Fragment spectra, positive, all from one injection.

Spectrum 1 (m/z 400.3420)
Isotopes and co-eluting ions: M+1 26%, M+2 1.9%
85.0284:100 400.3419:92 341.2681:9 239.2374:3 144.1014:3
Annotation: Fragments are those of a acylcarnitine. Mass fits CAR 16:0, C23H45NO4, as [M+H]+. RT 91 s. Energy setting: 30.
Fragment ions: 400.3419 precursor; 341.2681 C20H37O4+ loss of C3H9N; 85.0284 C4H5O2+

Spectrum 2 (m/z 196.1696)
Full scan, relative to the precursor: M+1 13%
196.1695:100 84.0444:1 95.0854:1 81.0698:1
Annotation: Composition C12H22NO+; not identified further. Confidence 1.00. RT 91 s. Energy setting: 30.
Fragment ions: 196.1695 precursor; 95.0854 C7H11+ loss of C5H11NO; 84.0444 C4H6NO+ loss of C8H16; 81.0698 C6H9+ loss of C6H13NO

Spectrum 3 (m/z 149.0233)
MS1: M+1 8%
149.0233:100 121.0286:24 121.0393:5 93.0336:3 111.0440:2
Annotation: Composition C8H5O3+; not identified further. Confidence 1.00. RT 92 s. Energy setting: 30.
Fragment ions: 149.0233 precursor; 121.0286 C7H5O2+ loss of CO; 93.0336 C6H5O+ loss of C2O2

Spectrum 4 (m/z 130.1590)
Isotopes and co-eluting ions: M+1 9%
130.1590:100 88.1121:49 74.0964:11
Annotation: Composition C8H20N+; not identified further. Confidence 1.00. RT 93 s. Energy setting: 30.
Fragment ions: 130.1590 precursor; 88.1121 C5H14N+ loss of C3H6; 74.0964 C4H12N+ loss of C4H8

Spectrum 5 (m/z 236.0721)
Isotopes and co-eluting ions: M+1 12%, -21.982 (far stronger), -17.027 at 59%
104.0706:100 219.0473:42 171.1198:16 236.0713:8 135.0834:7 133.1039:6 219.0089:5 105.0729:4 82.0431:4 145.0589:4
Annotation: No annotation. RT 93 s. Energy setting: 30.

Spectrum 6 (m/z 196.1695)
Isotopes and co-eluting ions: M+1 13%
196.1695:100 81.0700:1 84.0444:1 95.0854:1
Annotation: Composition C12H22NO+; not identified further. Confidence 1.00. RT 94 s. Energy setting: 30.
Fragment ions: 196.1695 precursor; 95.0854 C7H11+ loss of C5H11NO; 84.0444 C4H6NO+ loss of C8H16; 81.0700 C6H9+ loss of C6H13NO

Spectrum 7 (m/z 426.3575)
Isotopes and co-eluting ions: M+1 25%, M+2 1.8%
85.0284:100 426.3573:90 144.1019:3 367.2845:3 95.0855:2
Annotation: CAR 18:1, C25H47NO4, [M+H]+; acylcarnitine by its class-specific fragments. RT 94 s. Energy setting: 30.
Fragment ions: 426.3573 precursor; 85.0284 C4H5O2+

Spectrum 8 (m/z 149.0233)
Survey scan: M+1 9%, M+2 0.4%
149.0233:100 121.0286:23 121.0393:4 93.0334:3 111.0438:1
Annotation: Composition C8H5O3+; not identified further. Confidence 1.00. RT 95 s. Energy setting: 30.
Fragment ions: 149.0233 precursor; 121.0286 C7H5O2+ loss of CO; 93.0334 C6H5O+ loss of C2O2

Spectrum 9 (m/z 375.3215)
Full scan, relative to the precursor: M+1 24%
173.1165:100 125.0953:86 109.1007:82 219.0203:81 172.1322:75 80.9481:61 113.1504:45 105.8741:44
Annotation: Not annotated. RT 95 s. Energy setting: 30.

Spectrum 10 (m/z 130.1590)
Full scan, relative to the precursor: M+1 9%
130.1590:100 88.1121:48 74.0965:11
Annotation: Composition C8H20N+; not identified further. Likely class: Organonitrogen compounds. Confidence 1.00. RT 95 s. Energy setting: 30.
Fragment ions: 130.1590 precursor; 88.1121 C5H14N+ loss of C3H6; 74.0965 C4H12N+ loss of C4H8

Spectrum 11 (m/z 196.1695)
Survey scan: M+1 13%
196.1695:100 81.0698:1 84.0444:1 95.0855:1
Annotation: Composition C12H22NO+; not identified further. Confidence 1.00. RT 96 s. Energy setting: 30.
Fragment ions: 196.1695 precursor; 95.0855 C7H11+ loss of C5H11NO; 84.0444 C4H6NO+ loss of C8H16; 81.0698 C6H9+ loss of C6H13NO

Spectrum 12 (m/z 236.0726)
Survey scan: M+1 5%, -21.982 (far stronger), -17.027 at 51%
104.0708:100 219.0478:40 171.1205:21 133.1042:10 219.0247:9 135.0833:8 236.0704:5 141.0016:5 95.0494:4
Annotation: Not annotated. RT 97 s. Energy setting: 30.

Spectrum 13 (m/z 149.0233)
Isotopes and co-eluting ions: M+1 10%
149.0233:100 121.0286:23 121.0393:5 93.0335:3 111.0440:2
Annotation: Composition C8H5O3+; not identified further. Confidence 1.00. RT 97 s. Energy setting: 30.
Fragment ions: 149.0233 precursor; 121.0286 C7H5O2+ loss of CO; 93.0335 C6H5O+ loss of C2O2

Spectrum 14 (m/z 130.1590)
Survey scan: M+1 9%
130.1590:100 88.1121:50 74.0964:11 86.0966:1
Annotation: Composition C8H20N+; not identified further. Confidence 1.00. RT 97 s. Energy setting: 30.
Fragment ions: 130.1590 precursor; 88.1121 C5H14N+ loss of C3H6; 74.0964 C4H12N+ loss of C4H8

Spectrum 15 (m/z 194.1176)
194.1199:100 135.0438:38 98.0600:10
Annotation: Composition C11H16NO2+; not identified further. Confidence 0.99. RT 98 s. Energy setting: 30.
Fragment ions: 135.0438 C8H7O2+ loss of C3H9N; 98.0600 C5H8NO+ loss of C6H8O

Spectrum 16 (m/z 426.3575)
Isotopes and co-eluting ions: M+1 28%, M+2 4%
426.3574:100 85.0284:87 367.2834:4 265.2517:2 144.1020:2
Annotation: Composition C25H48NO4+; not identified further. Confidence 1.00. RT 98 s. Energy setting: 30.
Fragment ions: 426.3574 precursor; 367.2834 C22H39O4+ loss of C3H9N; 85.0284 C4H5O2+

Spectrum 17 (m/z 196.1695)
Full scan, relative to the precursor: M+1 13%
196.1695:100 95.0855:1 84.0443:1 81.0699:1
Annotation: Composition C12H22NO+; not identified further. Confidence 1.00. RT 99 s. Energy setting: 30.
Fragment ions: 196.1695 precursor; 95.0855 C7H11+ loss of C5H11NO; 84.0443 C4H6NO+ loss of C8H16; 81.0699 C6H9+ loss of C6H13NO

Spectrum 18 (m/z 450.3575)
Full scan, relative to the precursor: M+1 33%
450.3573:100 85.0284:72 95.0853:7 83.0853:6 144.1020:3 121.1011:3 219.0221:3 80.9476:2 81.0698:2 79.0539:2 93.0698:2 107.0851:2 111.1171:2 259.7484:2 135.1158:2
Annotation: Composition C27H48NO4+; not identified further. Likely class: Fatty Acyls. Confidence 1.00. RT 100 s. Energy setting: 30.
Fragment ions: 450.3573 precursor; 144.1020 C7H14NO2+; 121.1011 C9H13+; 95.0853 C7H11+; 85.0284 C4H5O2+; 83.0853 C6H11+

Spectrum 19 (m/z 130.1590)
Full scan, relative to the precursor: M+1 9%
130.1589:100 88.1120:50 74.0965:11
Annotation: Composition C8H20N+; not identified further. Confidence 1.00. RT 100 s. Energy setting: 30.
Fragment ions: 130.1589 precursor; 88.1120 C5H14N+ loss of C3H6; 74.0965 C4H12N+ loss of C4H8

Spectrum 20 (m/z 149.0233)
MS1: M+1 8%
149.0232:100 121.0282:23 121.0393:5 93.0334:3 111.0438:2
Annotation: Composition C8H5O3+; not identified further. Confidence 1.00. RT 100 s. Energy setting: 30.
Fragment ions: 149.0232 precursor; 121.0282 C7H5O2+ loss of CO; 93.0334 C6H5O+ loss of C2O2

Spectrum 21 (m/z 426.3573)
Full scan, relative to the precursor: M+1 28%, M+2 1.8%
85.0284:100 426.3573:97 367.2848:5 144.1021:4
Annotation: Lipid: CAR 18:1 (C25H47NO4, [M+H]+). Double-bond position and branching are not determined. RT 101 s. Energy setting: 30.
Fragment ions: 426.3573 precursor; 367.2848 C22H39O4+ loss of C3H9N; 144.1021 C7H14NO2+; 85.0284 C4H5O2+

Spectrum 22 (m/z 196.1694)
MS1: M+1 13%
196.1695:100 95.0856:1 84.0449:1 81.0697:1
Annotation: Composition C12H22NO+; not identified further. Confidence 1.00. RT 101 s. Energy setting: 30.
Fragment ions: 196.1695 precursor; 95.0856 C7H11+ loss of C5H11NO; 84.0449 C4H6NO+ loss of C8H16; 81.0697 C6H9+ loss of C6H13NO

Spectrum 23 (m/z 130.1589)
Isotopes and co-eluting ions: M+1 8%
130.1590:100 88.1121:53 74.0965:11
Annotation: Composition C8H20N+; not identified further. Confidence 1.00. RT 102 s. Energy setting: 30.
Fragment ions: 130.1590 precursor; 88.1121 C5H14N+ loss of C3H6; 74.0965 C4H12N+ loss of C4H8

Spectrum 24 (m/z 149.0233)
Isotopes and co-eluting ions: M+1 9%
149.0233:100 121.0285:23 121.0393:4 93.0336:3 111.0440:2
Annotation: Composition C8H5O3+; not identified further. Confidence 1.00. RT 102 s. Energy setting: 30.
Fragment ions: 149.0233 precursor; 121.0285 C7H5O2+ loss of CO; 93.0336 C6H5O+ loss of C2O2

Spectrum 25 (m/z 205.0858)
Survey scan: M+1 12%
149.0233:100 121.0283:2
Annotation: Composition C12H13O3+; not identified further. Confidence 0.97. RT 103 s. Energy setting: 30.
Fragment ions: 149.0233 C8H5O3+ loss of C4H8

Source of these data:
Source: Homo sapiens
Mass spectrometer: Thermo Q Exactive HF hybrid Orbitrap
Method: reversed phase C18, positive mode
Mass range: lowmz
Genotype: HADHA mutant
Material: iPSC-derived cardiomyocytes
Treatment: fatty acid supplementation
Time: 6 days
Project: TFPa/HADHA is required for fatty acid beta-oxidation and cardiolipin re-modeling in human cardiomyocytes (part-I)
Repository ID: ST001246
